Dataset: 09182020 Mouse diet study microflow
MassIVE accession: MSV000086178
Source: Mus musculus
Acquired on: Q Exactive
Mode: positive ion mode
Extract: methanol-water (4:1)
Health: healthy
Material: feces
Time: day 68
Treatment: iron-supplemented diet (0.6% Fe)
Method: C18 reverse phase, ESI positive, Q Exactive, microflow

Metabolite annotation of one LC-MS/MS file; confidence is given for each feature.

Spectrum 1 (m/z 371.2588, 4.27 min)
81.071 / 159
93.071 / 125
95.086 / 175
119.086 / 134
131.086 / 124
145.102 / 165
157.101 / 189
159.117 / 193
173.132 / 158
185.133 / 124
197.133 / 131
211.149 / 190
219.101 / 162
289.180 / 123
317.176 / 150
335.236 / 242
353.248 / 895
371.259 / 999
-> Level 3: related to the [M+H-H2O]+ ion of Gitoxigenin, CC12CCC(O)CC1CCC1C2CCC2(C)C(C3=CC(=O)OC3)C(O)CC12O, with +CH2 -O (-1.9793 Da). 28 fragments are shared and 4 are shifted. That gives C24H35O3+. The link is tentative.

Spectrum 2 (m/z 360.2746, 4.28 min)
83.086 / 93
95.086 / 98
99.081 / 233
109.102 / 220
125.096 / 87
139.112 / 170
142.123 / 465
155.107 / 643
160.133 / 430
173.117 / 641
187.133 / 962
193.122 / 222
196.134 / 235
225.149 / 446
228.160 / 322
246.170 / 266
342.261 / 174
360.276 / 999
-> Fragments: 187.133 C10H19O3+, 173.117 C9H17O3+, 155.107 C9H15O2+. Likely formula C19H37NO5 ([M+H]+, ion C19H38NO5+).

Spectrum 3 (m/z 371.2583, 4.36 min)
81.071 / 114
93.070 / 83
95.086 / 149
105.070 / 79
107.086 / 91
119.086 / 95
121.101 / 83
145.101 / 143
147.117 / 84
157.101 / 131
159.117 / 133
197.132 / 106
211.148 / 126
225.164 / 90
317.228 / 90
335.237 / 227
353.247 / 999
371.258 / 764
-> Peaks explained: 353.247 C24H33O2+, 335.237 C24H31O+. Composition C24H35O3+; not identified further.

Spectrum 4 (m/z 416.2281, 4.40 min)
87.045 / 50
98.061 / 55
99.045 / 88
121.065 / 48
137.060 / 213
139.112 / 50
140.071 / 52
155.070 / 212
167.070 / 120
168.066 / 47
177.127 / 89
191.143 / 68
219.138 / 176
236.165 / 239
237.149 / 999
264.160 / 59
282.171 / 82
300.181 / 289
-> Main product ions: 300.181 C15H26NO5+, 237.149 C14H21O3+. Ion formula probably C20H34NO8+.

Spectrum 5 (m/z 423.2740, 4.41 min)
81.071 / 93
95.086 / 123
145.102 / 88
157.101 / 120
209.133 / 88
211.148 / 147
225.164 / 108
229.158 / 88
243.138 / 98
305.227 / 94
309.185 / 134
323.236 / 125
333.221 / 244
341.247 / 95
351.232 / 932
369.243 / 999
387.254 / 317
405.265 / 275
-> Main product ions: 405.265 C24H37O5+, 387.254 C24H35O4+, 369.243 C24H33O3+, 351.232 C24H31O2+. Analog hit: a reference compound | CCC(CO)OC(=O)CCC(C)C1CCC2C3C(=O)CC4CC(O)CCC4(C)C3CC(=O)C12C | [M+H]+ | delta -54.0470 | -C4H6. (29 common, 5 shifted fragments) That gives C24H38O6 ([M+H]+). The scaffold is a hypothesis.

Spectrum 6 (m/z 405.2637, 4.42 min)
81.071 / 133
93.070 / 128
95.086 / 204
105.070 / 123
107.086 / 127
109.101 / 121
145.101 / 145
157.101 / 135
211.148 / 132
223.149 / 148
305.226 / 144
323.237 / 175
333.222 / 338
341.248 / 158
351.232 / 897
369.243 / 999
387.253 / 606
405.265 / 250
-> Fragments: 369.243 C24H33O3+, 351.232 C24H31O2+. Composition C24H37O5+; not identified further.

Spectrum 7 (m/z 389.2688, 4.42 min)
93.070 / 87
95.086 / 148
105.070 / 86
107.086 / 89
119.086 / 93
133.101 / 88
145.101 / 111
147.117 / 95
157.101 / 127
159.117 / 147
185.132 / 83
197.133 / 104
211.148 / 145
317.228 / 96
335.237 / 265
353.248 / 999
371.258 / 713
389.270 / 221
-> Fragment formulas: 371.258 C24H35O3+, 353.248 C24H33O2+, 335.237 C24H31O+, 211.148 C16H19+, 159.117 C12H15+, 95.086 C7H11+. Composition C24H37O4+; not identified further.

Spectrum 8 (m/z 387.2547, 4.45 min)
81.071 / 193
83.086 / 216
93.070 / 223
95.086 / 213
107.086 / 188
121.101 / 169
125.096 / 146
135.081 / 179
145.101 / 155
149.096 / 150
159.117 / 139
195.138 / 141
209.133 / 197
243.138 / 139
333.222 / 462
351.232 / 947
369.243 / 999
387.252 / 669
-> Main product ions: 369.243 C24H33O3+, 351.232 C24H31O2+. Composition C24H35O4+; not identified further. Likely class: Steroids and steroid derivatives.

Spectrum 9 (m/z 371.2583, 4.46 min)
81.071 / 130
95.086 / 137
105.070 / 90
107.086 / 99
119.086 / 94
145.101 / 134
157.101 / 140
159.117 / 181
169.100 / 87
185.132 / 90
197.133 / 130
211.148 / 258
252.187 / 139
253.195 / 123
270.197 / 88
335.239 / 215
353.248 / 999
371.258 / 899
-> Fragment formulas: 353.248 C24H33O2+, 335.239 C24H31O+, 211.148 C16H19+, 159.117 C12H15+. Composition C24H35O3+; not identified further.

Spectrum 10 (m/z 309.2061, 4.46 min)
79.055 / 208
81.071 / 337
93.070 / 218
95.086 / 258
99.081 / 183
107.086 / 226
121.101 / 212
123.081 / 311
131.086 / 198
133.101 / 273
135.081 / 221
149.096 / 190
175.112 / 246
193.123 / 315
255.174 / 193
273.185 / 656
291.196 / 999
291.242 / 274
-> Composition C18H29O4+; not identified further.

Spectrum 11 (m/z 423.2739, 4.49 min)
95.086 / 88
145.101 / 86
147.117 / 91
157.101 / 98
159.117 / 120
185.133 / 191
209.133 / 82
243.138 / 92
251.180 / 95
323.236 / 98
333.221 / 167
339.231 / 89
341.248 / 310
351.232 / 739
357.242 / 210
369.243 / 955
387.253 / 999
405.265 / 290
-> Fragment formulas: 387.253 C24H35O4+, 369.243 C24H33O3+. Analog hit: 3a-7,12-diketo-cholanic-acid | CC(CCC(=O)O)C1CCC2C3C(=O)CC4CC(O)CCC4(C)C3CC(=O)C12C | [M+H]+ | delta +18.0106 | +H2O. 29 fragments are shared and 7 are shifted. That gives C24H39O6+. Reads as water added: a hydrated form, or a less dehydrated ion of the same compound. The link is tentative.

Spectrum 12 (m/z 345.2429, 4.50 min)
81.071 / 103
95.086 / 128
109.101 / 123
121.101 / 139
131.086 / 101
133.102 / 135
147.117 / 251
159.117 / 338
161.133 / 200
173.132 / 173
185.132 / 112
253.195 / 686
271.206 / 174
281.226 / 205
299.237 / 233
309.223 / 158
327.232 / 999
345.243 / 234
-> Fragments: 327.232 C22H31O2+, 253.195 C19H25+, 159.117 C12H15+. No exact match. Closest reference: a known compound, CC1(C(=O)O)CCCC2(C)C1CCC13CC(CCC21)C1(CO)OC31 ([M+H-H2O]+ 317.2111), shifted by +28.0313 (+C2H4). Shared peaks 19, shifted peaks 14. Ion formula C22H33O3+. The scaffold is a hypothesis.

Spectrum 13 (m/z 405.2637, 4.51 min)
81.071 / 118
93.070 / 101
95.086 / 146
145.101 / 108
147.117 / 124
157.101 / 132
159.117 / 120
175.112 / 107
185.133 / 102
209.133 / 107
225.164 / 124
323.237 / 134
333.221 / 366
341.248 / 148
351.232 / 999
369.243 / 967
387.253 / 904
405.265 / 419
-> Peaks explained: 387.253 C24H35O4+, 369.243 C24H33O3+, 351.232 C24H31O2+. Composition C24H37O5+; not identified further. Likely class: Steroids and steroid derivatives.

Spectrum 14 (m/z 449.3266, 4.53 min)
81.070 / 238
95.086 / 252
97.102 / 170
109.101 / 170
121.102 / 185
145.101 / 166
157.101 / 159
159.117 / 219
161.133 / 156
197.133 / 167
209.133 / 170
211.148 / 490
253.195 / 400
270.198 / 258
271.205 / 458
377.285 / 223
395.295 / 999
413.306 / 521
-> Fragment formulas: 413.306 C27H41O3+, 395.295 C27H39O2+, 271.205 C19H27O+, 211.148 C16H19+, 95.086 C7H11+, 81.070 C6H9+. Composition C27H45O5+; not identified further.
Chance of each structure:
CC(CCCC(C)C1C(O)CC2C3C(O)CC4CC(O)CCC4(C)C3CC(O)C21C)C(=O)O as [M+H-H2O]+: 15%
7beta,12alpha-Dihydroxy-3-oxo-5beta-cholestan-26-oic acid, CC(CCCC(C)C1CCC2C3C(O)CC4CC(=O)CCC4(C)C3CC(O)C12C)C(=O)O as [M+H]+: 7%
other: 78%

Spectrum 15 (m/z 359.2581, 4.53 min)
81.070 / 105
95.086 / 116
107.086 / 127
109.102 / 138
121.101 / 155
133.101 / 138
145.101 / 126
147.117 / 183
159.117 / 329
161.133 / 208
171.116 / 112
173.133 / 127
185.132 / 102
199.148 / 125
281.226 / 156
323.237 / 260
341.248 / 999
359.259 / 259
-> Fragment formulas: 341.248 C23H33O2+, 323.237 C23H31O+, 159.117 C12H15+. Composition C23H35O3+; not identified further. Likely class: Steroids and steroid derivatives.

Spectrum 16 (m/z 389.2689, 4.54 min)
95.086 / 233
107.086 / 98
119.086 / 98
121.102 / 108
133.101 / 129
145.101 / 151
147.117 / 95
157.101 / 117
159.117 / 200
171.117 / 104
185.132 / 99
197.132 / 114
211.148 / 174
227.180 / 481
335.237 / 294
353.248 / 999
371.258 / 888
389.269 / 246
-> Composition C24H37O4+; not identified further.

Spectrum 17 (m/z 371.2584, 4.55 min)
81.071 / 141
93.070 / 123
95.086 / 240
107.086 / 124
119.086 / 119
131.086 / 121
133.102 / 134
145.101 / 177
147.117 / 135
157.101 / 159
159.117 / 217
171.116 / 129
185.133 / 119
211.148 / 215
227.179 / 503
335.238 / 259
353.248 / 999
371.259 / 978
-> Main product ions: 353.248 C24H33O2+, 335.238 C24H31O+, 227.179 C17H23+, 211.148 C16H19+, 159.117 C12H15+, 95.086 C7H11+. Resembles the [M+H-2H2O]+ spectrum of cholic acid (CC(CCC(=O)O)C1CCC2C3C(O)CC4CC(O)CCC4(C)C3CC(O)C12C, m/z 373.2737); the precursor differs by -H2. (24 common, 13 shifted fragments) That gives C24H35O3+. The scaffold is a hypothesis. Possibly an in-source product of 16.

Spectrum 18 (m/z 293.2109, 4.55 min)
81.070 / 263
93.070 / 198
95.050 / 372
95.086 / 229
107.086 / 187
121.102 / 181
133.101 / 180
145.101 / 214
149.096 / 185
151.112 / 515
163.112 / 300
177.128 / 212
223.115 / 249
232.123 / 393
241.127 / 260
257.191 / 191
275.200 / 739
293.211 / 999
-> Fragment formulas: 275.200 C18H27O2+, 163.112 C11H15O+, 151.112 C10H15O+, 95.050 C6H7O+. Composition C18H29O3+; not identified further.

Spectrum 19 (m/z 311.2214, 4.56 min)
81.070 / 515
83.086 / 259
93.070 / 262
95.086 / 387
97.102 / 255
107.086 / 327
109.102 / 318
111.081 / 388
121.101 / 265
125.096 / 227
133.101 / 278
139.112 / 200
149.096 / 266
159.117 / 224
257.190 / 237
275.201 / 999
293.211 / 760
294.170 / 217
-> Main product ions: 293.211 C18H29O3+, 275.201 C18H27O2+, 81.070 C6H9+. Composition C18H31O4+; not identified further.

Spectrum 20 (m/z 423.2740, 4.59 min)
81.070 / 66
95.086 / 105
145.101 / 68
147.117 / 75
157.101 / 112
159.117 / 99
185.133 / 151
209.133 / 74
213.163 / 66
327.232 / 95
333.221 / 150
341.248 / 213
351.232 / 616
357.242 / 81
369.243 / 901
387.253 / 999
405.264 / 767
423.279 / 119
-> Main product ions: 405.264 C24H37O5+, 387.253 C24H35O4+, 369.243 C24H33O3+, 351.232 C24H31O2+, 341.248 C23H33O2+, 185.133 C14H17+. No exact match. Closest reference: 3a-7,12-diketo-cholanic-acid, CC(CCC(=O)O)C1CCC2C3C(=O)CC4CC(O)CCC4(C)C3CC(=O)C12C ([M+H]+ 405.2636), shifted by +18.0106 (+H2O). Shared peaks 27, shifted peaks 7. Ion formula C24H39O6+. Reads as water added: a hydrated form, or a less dehydrated ion of the same compound. The formula is firmer than the structure.

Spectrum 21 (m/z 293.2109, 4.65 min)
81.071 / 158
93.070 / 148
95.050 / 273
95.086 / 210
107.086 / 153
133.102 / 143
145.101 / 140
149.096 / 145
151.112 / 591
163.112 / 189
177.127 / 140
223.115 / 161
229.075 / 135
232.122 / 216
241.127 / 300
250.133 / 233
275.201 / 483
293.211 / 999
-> Fragment formulas: 275.201 C18H27O2+, 151.112 C10H15O+. Composition C18H29O3+; not identified further.

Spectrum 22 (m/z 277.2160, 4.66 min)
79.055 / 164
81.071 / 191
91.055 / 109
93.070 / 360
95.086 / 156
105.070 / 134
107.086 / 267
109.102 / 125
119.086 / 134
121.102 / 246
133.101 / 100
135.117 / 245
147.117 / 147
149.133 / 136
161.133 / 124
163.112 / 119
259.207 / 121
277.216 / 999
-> Fragment formulas: 107.086 C8H11+, 93.070 C7H9+, 81.071 C6H9+. Composition C18H29O2+; not identified further.

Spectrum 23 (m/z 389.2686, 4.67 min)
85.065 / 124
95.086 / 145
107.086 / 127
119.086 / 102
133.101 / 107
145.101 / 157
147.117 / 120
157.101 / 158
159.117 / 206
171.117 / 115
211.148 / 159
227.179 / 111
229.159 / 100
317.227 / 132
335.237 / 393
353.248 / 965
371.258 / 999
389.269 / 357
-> Assigned ions: 371.258 C24H35O3+, 353.248 C24H33O2+, 335.237 C24H31O+. Composition C24H37O4+; not identified further.

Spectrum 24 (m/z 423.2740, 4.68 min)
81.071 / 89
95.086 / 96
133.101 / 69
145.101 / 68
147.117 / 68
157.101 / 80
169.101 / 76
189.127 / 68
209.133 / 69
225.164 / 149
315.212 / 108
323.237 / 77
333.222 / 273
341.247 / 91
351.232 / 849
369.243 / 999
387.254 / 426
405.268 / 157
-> Fragments: 387.254 C24H35O4+, 369.243 C24H33O3+, 351.232 C24H31O2+, 333.222 C24H29O+, 225.164 C17H21+, 95.086 C7H11+. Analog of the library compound (CC(CCC(=O)O)C1CCC2C3C(=O)C(O)C4CC(O)CCC4(C)C3CCC12C); mass difference +15.9949, +O. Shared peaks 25, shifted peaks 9. Likely C24H38O6, observed as [M+H]+. Suggests an extra oxygen (hydroxylated or oxidized form). The link is tentative.

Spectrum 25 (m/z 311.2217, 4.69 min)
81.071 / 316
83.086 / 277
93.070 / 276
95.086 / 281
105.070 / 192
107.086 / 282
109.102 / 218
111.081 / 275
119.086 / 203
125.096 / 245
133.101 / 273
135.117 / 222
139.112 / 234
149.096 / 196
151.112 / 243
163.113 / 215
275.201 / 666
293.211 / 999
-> Peaks explained: 293.211 C18H29O3+, 275.201 C18H27O2+, 107.086 C8H11+, 95.086 C7H11+, 83.086 C6H11+, 81.071 C6H9+. Composition C18H31O4+; not identified further.

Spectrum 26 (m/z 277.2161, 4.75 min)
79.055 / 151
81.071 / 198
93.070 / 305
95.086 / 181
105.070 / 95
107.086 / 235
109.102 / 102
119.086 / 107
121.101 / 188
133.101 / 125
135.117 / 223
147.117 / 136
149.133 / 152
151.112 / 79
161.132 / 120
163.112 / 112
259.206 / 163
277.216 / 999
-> Composition C18H29O2+; not identified further.

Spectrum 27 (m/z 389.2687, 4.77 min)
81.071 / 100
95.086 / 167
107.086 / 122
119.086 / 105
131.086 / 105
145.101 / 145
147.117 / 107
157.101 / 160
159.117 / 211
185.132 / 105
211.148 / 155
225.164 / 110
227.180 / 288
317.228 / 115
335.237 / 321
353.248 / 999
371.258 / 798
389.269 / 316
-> Peaks explained: 371.258 C24H35O3+, 353.248 C24H33O2+. Composition C24H37O4+; not identified further.

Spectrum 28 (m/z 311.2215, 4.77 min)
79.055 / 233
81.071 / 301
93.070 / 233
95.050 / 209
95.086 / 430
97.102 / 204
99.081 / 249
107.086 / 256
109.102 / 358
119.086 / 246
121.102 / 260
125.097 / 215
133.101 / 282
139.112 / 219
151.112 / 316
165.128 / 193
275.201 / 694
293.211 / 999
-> Assigned ions: 293.211 C18H29O3+, 275.201 C18H27O2+, 95.086 C7H11+. Composition C18H31O4+; not identified further.

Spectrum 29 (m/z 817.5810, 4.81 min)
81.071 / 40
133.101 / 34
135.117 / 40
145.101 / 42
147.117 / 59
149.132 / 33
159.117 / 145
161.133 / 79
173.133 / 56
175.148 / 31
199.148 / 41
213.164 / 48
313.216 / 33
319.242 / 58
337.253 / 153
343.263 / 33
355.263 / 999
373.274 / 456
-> Assigned ions: 373.274 C24H37O3+, 355.263 C24H35O2+, 337.253 C24H33O+, 319.242 C24H31+, 161.133 C12H17+, 159.117 C12H15+. Composition C48H81O10+; not identified further.
Chance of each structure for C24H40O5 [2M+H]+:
Muricholic acid, CC(CCC(=O)O)C1CCC2C3C(O)C(O)C4CC(O)CCC4(C)C3CCC12C: 30%
other: 70%
